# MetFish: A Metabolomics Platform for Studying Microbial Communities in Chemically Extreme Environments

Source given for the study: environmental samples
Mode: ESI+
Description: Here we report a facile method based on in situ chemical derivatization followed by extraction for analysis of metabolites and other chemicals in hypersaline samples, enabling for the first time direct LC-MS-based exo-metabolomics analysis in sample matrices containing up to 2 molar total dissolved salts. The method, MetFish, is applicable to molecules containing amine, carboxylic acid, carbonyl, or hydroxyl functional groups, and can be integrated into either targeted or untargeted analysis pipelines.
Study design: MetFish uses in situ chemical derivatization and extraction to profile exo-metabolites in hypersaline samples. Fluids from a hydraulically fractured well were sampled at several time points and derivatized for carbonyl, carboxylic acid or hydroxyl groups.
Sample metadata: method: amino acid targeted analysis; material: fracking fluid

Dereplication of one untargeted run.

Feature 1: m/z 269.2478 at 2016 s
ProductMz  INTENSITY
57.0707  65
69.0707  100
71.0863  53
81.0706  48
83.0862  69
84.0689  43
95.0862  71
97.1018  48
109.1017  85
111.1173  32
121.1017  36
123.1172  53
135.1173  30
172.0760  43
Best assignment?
The ion is C17H33O2+. (p = 1.00).
Peak assignments: 57.0707 C4H9+; 69.0707 C5H9+; 71.0863 C5H11+ (C12H22O2 lost); 81.0706 C6H9+ (C11H24O2 lost); 83.0862 C6H11+ (C11H22O2 lost); 95.0862 C7H11+ (C10H22O2 lost); 97.1018 C7H13+ (C10H20O2 lost); 109.1017 C8H13+ (C9H20O2 lost); 111.1173 C8H15+ (C9H18O2 lost); 121.1017 C9H13+ (C8H20O2 lost); 123.1172 C9H15+ (C8H18O2 lost); 135.1173 C10H15+ (C7H18O2 lost)

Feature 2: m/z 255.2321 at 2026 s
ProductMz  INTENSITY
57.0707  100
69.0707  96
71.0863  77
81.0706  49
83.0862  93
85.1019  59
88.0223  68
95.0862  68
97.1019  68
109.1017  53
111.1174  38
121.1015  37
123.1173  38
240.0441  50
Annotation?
The ion is C16H31O2+. Class: Fatty Acyls. (p = 1.00).
Peak assignments: 57.0707 C4H9+ (C12H22O2 lost); 69.0707 C5H9+ (C11H22O2 lost); 71.0863 C5H11+ (C11H20O2 lost); 81.0706 C6H9+ (C10H22O2 lost); 83.0862 C6H11+ (C10H20O2 lost); 85.1019 C6H13+ (C10H18O2 lost); 95.0862 C7H11+ (C9H20O2 lost); 97.1019 C7H13+ (C9H18O2 lost); 109.1017 C8H13+ (C8H18O2 lost); 111.1174 C8H15+ (C8H16O2 lost); 121.1015 C9H13+ (C7H18O2 lost); 123.1173 C9H15+ (C7H16O2 lost)

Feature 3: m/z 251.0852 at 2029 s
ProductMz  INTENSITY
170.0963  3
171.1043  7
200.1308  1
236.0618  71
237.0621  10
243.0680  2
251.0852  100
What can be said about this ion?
[M+H]+ of C12H14N2O2S: Dansylamide, CN(C)c1cccc2c(S(N)(=O)=O)cccc12, or an isomer much like it. (p = 0.98).
Candidates for C12H14N2O2S [M+H]+, with the chance of each: 48% Dansylamide, CN(C)c1cccc2c(S(N)(=O)=O)cccc12; 52% none of these
Peak assignments: 236.0618 C11H12N2O2S+•; 251.0852 C12H15N2O2S+ (precursor)

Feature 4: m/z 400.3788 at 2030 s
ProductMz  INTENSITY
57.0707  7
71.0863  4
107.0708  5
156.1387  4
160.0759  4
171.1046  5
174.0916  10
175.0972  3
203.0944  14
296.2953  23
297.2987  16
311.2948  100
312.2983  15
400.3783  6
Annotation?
The ion is C24H50NO3+. (p = 1.00).
Candidates for C24H50NO3 [M]+, with the chance of each: 26% 2-hydroxyethyl-dimethyl-(2-octadecanoyloxyethyl)azanium, CCCCCCCCCCCCCCCCCC(=O)OCC[N+](C)(C)CCO; 74% none of these
Peak assignments: 57.0707 C4H9+; 71.0863 C5H11+; 107.0708 C4H11O3+; 296.2953 C19H38NO+ (C5H12O2 lost); 311.2948 C20H39O2+ (C4H11NO lost); 400.3783 C24H50NO3+ (precursor)

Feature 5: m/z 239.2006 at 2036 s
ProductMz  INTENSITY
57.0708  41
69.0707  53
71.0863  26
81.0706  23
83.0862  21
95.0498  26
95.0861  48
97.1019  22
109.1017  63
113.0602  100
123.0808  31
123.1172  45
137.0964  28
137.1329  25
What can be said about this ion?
Ion C15H27O2+, likely [M+H]+ of C15H26O2; structure open. (p = 0.73).
Peak assignments: 57.0708 C4H9+ (C11H18O2 lost); 69.0707 C5H9+ (C10H18O2 lost); 71.0863 C5H11+ (C10H16O2 lost); 81.0706 C6H9+ (C9H18O2 lost); 83.0862 C6H11+ (C9H16O2 lost); 95.0498 C6H7O+ (C9H20O lost); 95.0861 C7H11+ (C8H16O2 lost); 97.1019 C7H13+ (C8H14O2 lost); 109.1017 C8H13+ (C7H14O2 lost); 113.0602 C6H9O2+ (C9H18 lost); 123.0808 C8H11O+ (C7H16O lost); 123.1172 C9H15+ (C6H12O2 lost); 137.0964 C9H13O+ (C6H14O lost); 137.1329 C10H17+ (C5H10O2 lost)

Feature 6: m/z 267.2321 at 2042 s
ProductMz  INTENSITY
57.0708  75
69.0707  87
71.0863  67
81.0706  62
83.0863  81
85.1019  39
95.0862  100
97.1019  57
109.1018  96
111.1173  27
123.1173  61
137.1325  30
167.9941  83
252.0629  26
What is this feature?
The ion is C17H31O2+. (p = 0.97).
Peak assignments: 57.0708 C4H9+; 69.0707 C5H9+ (C12H22O2 lost); 71.0863 C5H11+ (C12H20O2 lost); 81.0706 C6H9+ (C11H22O2 lost); 83.0863 C6H11+ (C11H20O2 lost); 85.1019 C6H13+ (C11H18O2 lost); 95.0862 C7H11+ (C10H20O2 lost); 97.1019 C7H13+ (C10H18O2 lost); 109.1018 C8H13+ (C9H18O2 lost); 111.1173 C8H15+ (C9H16O2 lost); 123.1173 C9H15+ (C8H16O2 lost); 137.1325 C10H17+ (C7H14O2 lost)

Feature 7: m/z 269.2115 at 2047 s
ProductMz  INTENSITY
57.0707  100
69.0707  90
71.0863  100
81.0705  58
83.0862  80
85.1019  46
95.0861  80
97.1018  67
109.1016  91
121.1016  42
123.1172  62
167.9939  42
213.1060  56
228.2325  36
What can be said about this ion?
The ion is C16H29O3+. (p = 0.96).
Peak assignments: 57.0707 C4H9+; 69.0707 C5H9+; 71.0863 C5H11+ (C11H18O3 lost); 81.0705 C6H9+ (C10H20O3 lost); 83.0862 C6H11+ (C10H18O3 lost); 85.1019 C6H13+ (C10H16O3 lost); 95.0861 C7H11+ (C9H18O3 lost); 97.1018 C7H13+ (C9H16O3 lost); 109.1016 C8H13+ (C8H16O3 lost); 121.1016 C9H13+ (C7H16O3 lost); 123.1172 C9H15+ (C7H14O3 lost)

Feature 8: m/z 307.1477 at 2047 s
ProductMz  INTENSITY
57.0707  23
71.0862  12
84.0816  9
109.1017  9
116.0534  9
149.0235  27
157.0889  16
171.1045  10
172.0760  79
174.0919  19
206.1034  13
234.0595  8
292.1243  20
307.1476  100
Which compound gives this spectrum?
Ion C16H23N2O2S+, likely [M+H]+ of C16H22N2O2S; structure open. (p = 0.98).
Peak assignments: 57.0707 C4H9+; 71.0862 C5H11+; 84.0816 C5H10N+; 109.1017 C8H13+ (C8H10N2O2S lost); 116.0534 C5H10NS+ (C11H13NO2 lost); 157.0889 C11H11N+•; 172.0760 C11H10NO+ (C5H13NOS lost); 234.0595 C12H12NO2S+ (C4H11N lost); 292.1243 C15H20N2O2S+•; 307.1476 C16H23N2O2S+ (precursor)

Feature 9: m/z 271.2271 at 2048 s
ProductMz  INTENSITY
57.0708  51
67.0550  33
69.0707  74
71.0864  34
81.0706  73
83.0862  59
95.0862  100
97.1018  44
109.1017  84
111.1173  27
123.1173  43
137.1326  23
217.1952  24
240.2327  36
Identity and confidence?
Ion C16H31O3+, likely [M+H]+ of C16H30O3; structure open. (p = 0.91).
Peak assignments: 57.0708 C4H9+; 67.0550 C5H7+; 69.0707 C5H9+; 71.0864 C5H11+; 81.0706 C6H9+ (C10H22O3 lost); 83.0862 C6H11+ (C10H20O3 lost); 95.0862 C7H11+ (C9H20O3 lost); 97.1018 C7H13+ (C9H18O3 lost); 109.1017 C8H13+ (C8H18O3 lost); 111.1173 C8H15+ (C8H16O3 lost); 123.1173 C9H15+ (C7H16O3 lost); 137.1326 C10H17+ (C6H14O3 lost); 217.1952 C16H25+ (3 H2O lost)

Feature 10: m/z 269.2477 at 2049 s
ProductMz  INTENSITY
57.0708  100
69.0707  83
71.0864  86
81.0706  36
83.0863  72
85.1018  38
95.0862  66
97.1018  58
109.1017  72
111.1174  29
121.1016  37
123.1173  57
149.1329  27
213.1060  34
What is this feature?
The ion is C17H33O2+. Class: Fatty Acyls. (p = 1.00).
Candidates for C17H34O3 [M+H-H2O]+, with the chance of each: 7% methyl 7-hydroxyhexadecanoate, CCCCCCCCCC(O)CCCCCC(=O)OC; 7% methyl 10-hydroxyhexadecanoate, CCCCCCC(O)CCCCCCCCC(=O)OC; 6% methyl 8-hydroxyhexadecanoate, CCCCCCCCC(O)CCCCCCC(=O)OC; 5% methyl 6-hydroxyhexadecanoate, CCCCCCCCCCC(O)CCCCC(=O)OC; 3% methyl 9-hydroxyhexadecanoate, CCCCCCCC(O)CCCCCCCC(=O)OC; 72% none of these
Peak assignments: 57.0708 C4H9+; 69.0707 C5H9+; 71.0864 C5H11+ (C12H22O2 lost); 81.0706 C6H9+ (C11H24O2 lost); 83.0863 C6H11+ (C11H22O2 lost); 85.1018 C6H13+ (C11H20O2 lost); 95.0862 C7H11+ (C10H22O2 lost); 97.1018 C7H13+ (C10H20O2 lost); 109.1017 C8H13+ (C9H20O2 lost); 111.1174 C8H15+ (C9H18O2 lost); 121.1016 C9H13+ (C8H20O2 lost); 123.1173 C9H15+ (C8H18O2 lost)

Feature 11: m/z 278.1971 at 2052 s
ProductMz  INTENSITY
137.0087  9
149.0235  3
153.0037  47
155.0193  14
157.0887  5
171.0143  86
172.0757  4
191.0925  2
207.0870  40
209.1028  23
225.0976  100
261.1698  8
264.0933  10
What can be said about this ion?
No annotation.

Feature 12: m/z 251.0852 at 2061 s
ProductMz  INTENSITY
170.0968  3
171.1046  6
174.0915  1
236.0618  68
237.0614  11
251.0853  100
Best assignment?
[M+H]+ of C12H14N2O2S: Dansylamide, CN(C)c1cccc2c(S(N)(=O)=O)cccc12, or an isomer much like it. (p = 0.98).
Candidates for C12H14N2O2S [M+H]+, with the chance of each: 48% Dansylamide, CN(C)c1cccc2c(S(N)(=O)=O)cccc12; 52% none of these
Peak assignments: 236.0618 C11H12N2O2S+•; 251.0853 C12H15N2O2S+ (precursor)
